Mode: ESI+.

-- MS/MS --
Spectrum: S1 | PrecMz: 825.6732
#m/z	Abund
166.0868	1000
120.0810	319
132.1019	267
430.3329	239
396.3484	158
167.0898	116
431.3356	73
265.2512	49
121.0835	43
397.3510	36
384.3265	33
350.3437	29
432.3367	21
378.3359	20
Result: Unassigned. Observed at 12.4 min.

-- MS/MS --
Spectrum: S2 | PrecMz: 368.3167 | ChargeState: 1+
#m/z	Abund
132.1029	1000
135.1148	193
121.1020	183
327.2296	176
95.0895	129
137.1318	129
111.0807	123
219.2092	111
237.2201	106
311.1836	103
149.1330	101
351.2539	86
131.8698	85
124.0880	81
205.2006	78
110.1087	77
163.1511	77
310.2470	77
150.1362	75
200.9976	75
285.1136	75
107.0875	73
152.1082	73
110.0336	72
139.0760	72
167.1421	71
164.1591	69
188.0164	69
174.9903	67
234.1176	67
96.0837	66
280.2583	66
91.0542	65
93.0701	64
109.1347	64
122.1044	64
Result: The ion is C22H42NO3+. (p = 0.91). Observed at 11.4 min.
Fragment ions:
- 91.0542 C7H7+
- 93.0701 C7H9+
- 111.0807 C7H11O+
- 121.1020 C9H13+
- 132.1029 C6H14NO2+
- 137.1318 C10H17+
- 139.0760 C8H11O2+
- 149.1330 C11H17+
- 152.1082 C9H14NO+
- 167.1421 C11H19O+
- 219.2092 C16H27+
- 237.2201 C16H29O+

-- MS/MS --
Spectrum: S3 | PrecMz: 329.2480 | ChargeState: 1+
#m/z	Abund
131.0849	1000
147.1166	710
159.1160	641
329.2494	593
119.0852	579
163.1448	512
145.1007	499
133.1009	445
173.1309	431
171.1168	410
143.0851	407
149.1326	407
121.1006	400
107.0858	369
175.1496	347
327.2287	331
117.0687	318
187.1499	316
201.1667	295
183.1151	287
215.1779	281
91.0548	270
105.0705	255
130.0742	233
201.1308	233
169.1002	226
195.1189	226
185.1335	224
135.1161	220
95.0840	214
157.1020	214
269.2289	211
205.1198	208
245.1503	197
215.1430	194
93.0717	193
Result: [M+H]+ of C22H32O2. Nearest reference: FA 22:6; the fit is partial. Observed at 11.6 min.
Fragment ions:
- 91.0548 C7H7+
- 95.0840 C7H11+
- 105.0705 C8H9+
- 107.0858 C8H11+
- 117.0687 C9H9+
- 119.0852 C9H11+
- 121.1006 C9H13+
- 131.0849 C10H11+
- 133.1009 C10H13+
- 135.1161 C10H15+
- 143.0851 C11H11+
- 145.1007 C11H13+
- 147.1166 C11H15+
- 149.1326 C11H17+
- 157.1020 C12H13+
- 159.1160 C12H15+
- 169.1002 C13H13+
- 171.1168 C13H15+
- 173.1309 C13H17+
- 183.1151 C14H15+
- 185.1335 C14H17+
- 215.1779 C16H23+
- 329.2494 precursor

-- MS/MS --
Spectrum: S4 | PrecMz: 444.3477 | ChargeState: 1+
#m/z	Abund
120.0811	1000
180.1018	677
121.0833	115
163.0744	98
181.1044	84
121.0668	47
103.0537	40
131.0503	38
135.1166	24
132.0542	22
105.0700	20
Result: Likely formula C28H45NO3 ([M+H]+, ion C28H46NO3+). (p = 0.98). Observed at 13.1 min.
Fragment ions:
- 103.0537 C8H7+
- 120.0811 C8H10N+
- 163.0744 C10H11O2+
- 180.1018 C10H14NO2+
Structure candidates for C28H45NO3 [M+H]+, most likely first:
- CCCCCCCCCCCCCCCC=CC(=O)NC(Cc1ccccc1)C(=O)OC (in silico) 19%
- none of these 81%

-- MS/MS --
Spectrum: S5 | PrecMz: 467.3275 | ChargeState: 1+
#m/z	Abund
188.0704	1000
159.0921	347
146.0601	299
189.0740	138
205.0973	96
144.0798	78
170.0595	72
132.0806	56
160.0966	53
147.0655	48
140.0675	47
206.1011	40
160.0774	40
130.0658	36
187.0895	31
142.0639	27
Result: Lipid FA 18:2 amide of tryptophan (C29H42N2O3, [M+H]+), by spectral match. Double-bond position and branching are not determined. Observed at 11.4 min.
Fragment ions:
- 130.0658 C9H8N+
- 132.0806 C9H10N+
- 142.0639 C10H8N+
- 144.0798 C10H10N+
- 146.0601 C9H8NO+
- 159.0921 C10H11N2+
- 170.0595 C11H8NO+
- 188.0704 C11H10NO2+
- 205.0973 C11H13N2O2+

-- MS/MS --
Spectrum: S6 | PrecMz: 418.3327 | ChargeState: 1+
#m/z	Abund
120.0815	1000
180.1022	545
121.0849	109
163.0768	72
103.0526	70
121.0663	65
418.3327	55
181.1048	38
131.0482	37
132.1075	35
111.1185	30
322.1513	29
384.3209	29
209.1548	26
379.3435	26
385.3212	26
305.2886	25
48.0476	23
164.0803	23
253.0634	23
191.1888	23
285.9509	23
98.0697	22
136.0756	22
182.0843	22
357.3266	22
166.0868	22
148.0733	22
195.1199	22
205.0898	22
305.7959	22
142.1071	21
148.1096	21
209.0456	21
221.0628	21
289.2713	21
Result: Likely formula C26H43NO3 ([M+H]+, ion C26H44NO3+). Class: Carboxylic acids and derivatives. (p = 0.93). Observed at 13.0 min.
Fragment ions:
- 103.0526 C8H7+
- 120.0815 C8H10N+
- 180.1022 C10H14NO2+
- 418.3327 precursor
Structure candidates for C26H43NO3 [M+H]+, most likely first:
- methyl (2S)-2-(hexadecanoylamino)-3-phenylpropanoate, CCCCCCCCCCCCCCCC(=O)NC(Cc1ccccc1)C(=O)OC (in silico) 24%
- none of these 76%

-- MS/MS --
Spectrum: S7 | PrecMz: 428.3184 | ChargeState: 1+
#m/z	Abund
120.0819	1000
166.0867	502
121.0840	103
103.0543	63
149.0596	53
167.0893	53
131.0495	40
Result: [M+H]+ of FA 18:2 amide of phenylalanine, C27H41NO3; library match, given at the level the spectrum supports. Double-bond position and branching are not determined. Observed at 11.8 min.
Fragment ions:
- 103.0543 C8H7+
- 120.0819 C8H10N+
- 131.0495 C9H7O+
- 149.0596 C9H9O2+
- 166.0867 C9H12NO2+

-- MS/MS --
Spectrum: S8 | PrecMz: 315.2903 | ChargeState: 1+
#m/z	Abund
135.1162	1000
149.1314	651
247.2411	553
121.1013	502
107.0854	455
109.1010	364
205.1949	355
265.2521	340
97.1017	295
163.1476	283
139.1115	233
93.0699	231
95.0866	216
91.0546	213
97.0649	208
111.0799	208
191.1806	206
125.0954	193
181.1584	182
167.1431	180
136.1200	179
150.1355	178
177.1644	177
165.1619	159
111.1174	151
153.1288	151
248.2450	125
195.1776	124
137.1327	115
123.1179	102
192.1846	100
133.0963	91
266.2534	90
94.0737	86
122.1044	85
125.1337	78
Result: Likely formula C19H38O3 ([M+H]+, ion C19H39O3+). (p = 0.98). Observed at 11.9 min.
Fragment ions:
- 91.0546 C7H7+
- 93.0699 C7H9+
- 95.0866 C7H11+
- 97.0649 C6H9O+
- 97.1017 C7H13+
- 107.0854 C8H11+
- 109.1010 C8H13+
- 111.0799 C7H11O+
- 111.1174 C8H15+
- 121.1013 C9H13+
- 123.1179 C9H15+
- 125.0954 C8H13O+
- 125.1337 C9H17+
- 135.1162 C10H15+
- 137.1327 C10H17+
- 139.1115 C9H15O+
- 149.1314 C11H17+
- 163.1476 C12H19+
- 167.1431 C11H19O+
- 247.2411 C18H31+ (loss of CH8O3)
- 265.2521 C18H33O+ (loss of CH6O2)

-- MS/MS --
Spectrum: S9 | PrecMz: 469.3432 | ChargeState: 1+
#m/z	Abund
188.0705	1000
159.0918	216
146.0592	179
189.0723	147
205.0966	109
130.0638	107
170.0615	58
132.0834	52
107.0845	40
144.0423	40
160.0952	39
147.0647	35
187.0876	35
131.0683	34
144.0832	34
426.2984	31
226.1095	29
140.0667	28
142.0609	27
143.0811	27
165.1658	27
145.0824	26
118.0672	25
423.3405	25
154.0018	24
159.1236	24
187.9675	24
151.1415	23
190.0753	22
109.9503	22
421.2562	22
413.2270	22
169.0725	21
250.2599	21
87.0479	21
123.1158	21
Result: Likely formula C29H44N2O3 ([M+H]+, ion C29H45N2O3+). Class: Carboxylic acids and derivatives. (p = 0.95). Observed at 12.2 min.
Fragment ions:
- 107.0845 C8H11+
- 130.0638 C9H8N+
- 146.0592 C9H8NO+
- 159.0918 C10H11N2+
- 188.0705 C11H10NO2+
- 205.0966 C11H13N2O2+

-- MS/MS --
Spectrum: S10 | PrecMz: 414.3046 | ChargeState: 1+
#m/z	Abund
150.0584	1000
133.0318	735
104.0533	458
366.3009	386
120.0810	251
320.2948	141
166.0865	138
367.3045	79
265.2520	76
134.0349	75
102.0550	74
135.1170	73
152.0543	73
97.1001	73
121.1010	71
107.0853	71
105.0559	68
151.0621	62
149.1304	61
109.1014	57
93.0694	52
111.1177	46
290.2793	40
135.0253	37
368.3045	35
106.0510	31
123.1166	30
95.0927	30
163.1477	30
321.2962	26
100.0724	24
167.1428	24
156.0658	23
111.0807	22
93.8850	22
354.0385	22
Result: FA 18:1 amide of methionine, C23H43NO3S, [M+H]+ (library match). Observed at 12.0 min.
Fragment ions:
- 93.0694 C7H9+
- 97.1001 C7H13+
- 102.0550 C4H8NO2+
- 104.0533 C4H10NS+
- 106.0510 C3H8NO3+
- 107.0853 C8H11+
- 109.1014 C8H13+
- 111.1177 C8H15+
- 120.0810 C8H10N+
- 121.1010 C9H13+
- 123.1166 C9H15+
- 133.0318 C5H9O2S+
- 135.0253 C8H7S+
- 135.1170 C10H15+
- 150.0584 C5H12NO2S+
- 163.1477 C12H19+
- 265.2520 C18H33O+
- 320.2948 C21H38NO+ (loss of C2H6O2S)
- 366.3009 C22H40NO3+ (loss of CH4S)

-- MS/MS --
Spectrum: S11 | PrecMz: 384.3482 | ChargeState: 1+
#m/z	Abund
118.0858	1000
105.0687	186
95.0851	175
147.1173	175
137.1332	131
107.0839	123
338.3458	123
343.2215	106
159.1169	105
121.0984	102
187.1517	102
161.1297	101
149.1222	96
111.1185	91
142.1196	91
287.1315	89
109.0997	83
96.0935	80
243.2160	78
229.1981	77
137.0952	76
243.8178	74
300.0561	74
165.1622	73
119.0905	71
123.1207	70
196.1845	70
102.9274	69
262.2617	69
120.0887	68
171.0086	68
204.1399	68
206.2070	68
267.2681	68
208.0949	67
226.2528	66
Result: The ion is C23H46NO3+. Class: Carboxylic acids and derivatives. (p = 0.96). Observed at 12.8 min.
Fragment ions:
- 95.0851 C7H11+
- 105.0687 C8H9+
- 107.0839 C8H11+
- 109.0997 C8H13+
- 118.0858 C5H12NO2+
- 137.0952 C9H13O+
- 137.1332 C10H17+
- 147.1173 C11H15+
- 159.1169 C12H15+
- 165.1622 C12H21+
- 226.2528 C15H32N+
- 267.2681 C18H35O+
Structure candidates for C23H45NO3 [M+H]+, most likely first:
- N-Stearoyl valine, CCCCCCCCCCCCCCCCCC(=O)NC(C(=O)O)C(C)C 9%
- 2-(octadecanoylamino)pentanoic acid, CCCCCCCCCCCCCCCCCC(=O)NC(CCC)C(=O)O 7%
- none of these 84%

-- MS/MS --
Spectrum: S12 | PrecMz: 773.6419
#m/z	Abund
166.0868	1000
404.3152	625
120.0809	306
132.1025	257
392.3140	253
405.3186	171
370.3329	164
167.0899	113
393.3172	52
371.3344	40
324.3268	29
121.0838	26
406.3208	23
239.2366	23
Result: Unassigned. Observed at 12.2 min.

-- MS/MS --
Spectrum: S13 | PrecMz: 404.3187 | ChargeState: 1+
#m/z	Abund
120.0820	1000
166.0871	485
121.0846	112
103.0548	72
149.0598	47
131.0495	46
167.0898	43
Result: Level 2: Phe-C16:0 | C25H41NO3 | [M+H]+ | CCCCCCCCCCCCCCCC(=O)NC(Cc1ccccc1)C(=O)O Alternative with the same formula: FA 16:0 amide of phenylalanine. Co-elutes with S12, which gives this ion as a fragment: possibly formed in the source. Observed at 12.2 min.
Fragment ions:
- 103.0548 C8H7+
- 120.0820 C8H10N+
- 131.0495 C9H7O+
- 149.0598 C9H9O2+
- 166.0871 C9H12NO2+

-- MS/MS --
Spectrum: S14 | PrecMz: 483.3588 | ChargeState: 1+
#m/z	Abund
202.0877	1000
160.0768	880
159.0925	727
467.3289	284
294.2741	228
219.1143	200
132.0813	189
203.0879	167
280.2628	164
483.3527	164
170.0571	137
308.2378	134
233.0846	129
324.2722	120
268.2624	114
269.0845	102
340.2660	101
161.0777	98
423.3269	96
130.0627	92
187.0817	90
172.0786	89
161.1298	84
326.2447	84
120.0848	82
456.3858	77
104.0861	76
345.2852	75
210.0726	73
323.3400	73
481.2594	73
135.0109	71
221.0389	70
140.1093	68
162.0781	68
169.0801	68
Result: Likely formula C30H46N2O3 ([M+H]+, ion C30H47N2O3+). (p = 0.92). Observed at 12.8 min.
Fragment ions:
- 132.0813 C9H10N+
- 159.0925 C10H11N2+
- 160.0768 C10H10NO+
- 202.0877 C12H12NO2+
- 219.1143 C12H15N2O2+
- 268.2624 C17H34NO+
- 280.2628 C18H34NO+
- 308.2378 C22H30N+
- 326.2447 C22H32NO+
- 340.2660 C23H34NO+
- 423.3269 C29H43O2+ (loss of CH4N2O)
- 467.3289 C29H43N2O3+ (loss of CH4)
- 483.3527 precursor

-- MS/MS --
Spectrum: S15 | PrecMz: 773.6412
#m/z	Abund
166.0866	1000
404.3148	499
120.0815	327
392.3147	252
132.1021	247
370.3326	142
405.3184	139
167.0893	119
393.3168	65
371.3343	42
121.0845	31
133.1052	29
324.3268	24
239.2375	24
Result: No confident match or formula. Observed at 12.2 min.

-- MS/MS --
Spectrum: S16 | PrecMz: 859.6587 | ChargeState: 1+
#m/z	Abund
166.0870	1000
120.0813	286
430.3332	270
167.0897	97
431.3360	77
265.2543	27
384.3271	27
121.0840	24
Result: The ion is C54H87N2O6+. (p = 0.98). Observed at 12.4 min.
Fragment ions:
- 120.0813 C8H10N+
- 166.0870 C9H12NO2+
- 430.3332 C27H44NO3+

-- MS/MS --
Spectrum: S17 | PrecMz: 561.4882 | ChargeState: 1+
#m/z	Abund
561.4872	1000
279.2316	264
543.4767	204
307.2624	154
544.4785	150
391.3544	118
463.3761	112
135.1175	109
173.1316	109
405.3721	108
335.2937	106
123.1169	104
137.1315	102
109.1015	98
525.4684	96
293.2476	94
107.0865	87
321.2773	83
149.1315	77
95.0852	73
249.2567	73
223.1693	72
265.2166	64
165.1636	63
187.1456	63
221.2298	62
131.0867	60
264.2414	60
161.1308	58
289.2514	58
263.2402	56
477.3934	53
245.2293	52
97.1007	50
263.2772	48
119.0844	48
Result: The ion is C36H65O4+. (p = 0.93). Observed at 11.9 min.
Fragment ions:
- 95.0852 C7H11+
- 97.1007 C7H13+
- 107.0865 C8H11+
- 109.1015 C8H13+
- 119.0844 C9H11+
- 123.1169 C9H15+
- 131.0867 C10H11+
- 135.1175 C10H15+
- 137.1315 C10H17+
- 149.1315 C11H17+
- 161.1308 C12H17+
- 165.1636 C12H21+
- 173.1316 C13H17+
- 223.1693 C14H23O2+
- 249.2567 C18H33+
- 265.2166 C17H29O2+
- 279.2316 C18H31O2+
- 289.2514 C20H33O+
- 293.2476 C19H33O2+
- 307.2624 C20H35O2+
- 321.2773 C21H37O2+
- 335.2937 C22H39O2+
- 391.3544 C26H47O2+
- 405.3721 C27H49O2+
- 463.3761 C29H51O4+ (loss of C7H14)
- 477.3934 C30H53O4+ (loss of C6H12)
- 525.4684 C36H61O2+ (loss of 2 H2O)
- 543.4767 C36H63O3+ (loss of H2O)
- 561.4872 precursor

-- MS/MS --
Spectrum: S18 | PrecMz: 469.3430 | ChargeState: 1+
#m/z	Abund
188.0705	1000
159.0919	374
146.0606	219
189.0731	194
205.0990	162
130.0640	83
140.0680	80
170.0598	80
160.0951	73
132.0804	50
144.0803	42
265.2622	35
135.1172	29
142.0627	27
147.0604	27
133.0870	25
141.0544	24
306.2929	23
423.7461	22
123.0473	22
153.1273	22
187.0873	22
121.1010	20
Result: Likely formula C29H44N2O3 ([M+H]+, ion C29H45N2O3+). (p = 0.96). Observed at 12.2 min.
Fragment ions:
- 130.0640 C9H8N+
- 132.0804 C9H10N+
- 144.0803 C10H10N+
- 146.0606 C9H8NO+
- 159.0919 C10H11N2+
- 170.0598 C11H8NO+
- 188.0705 C11H10NO2+
- 205.0990 C16H13+

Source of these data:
The study covers: Homo sapiens, Rattus norvegicus
MS platform: maXis
Preparation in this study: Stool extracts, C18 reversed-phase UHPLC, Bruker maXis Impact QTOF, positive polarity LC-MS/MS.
This injection: material: stool; method: C18 RP-UHPLC, positive mode, Bruker maXis Impact
Study: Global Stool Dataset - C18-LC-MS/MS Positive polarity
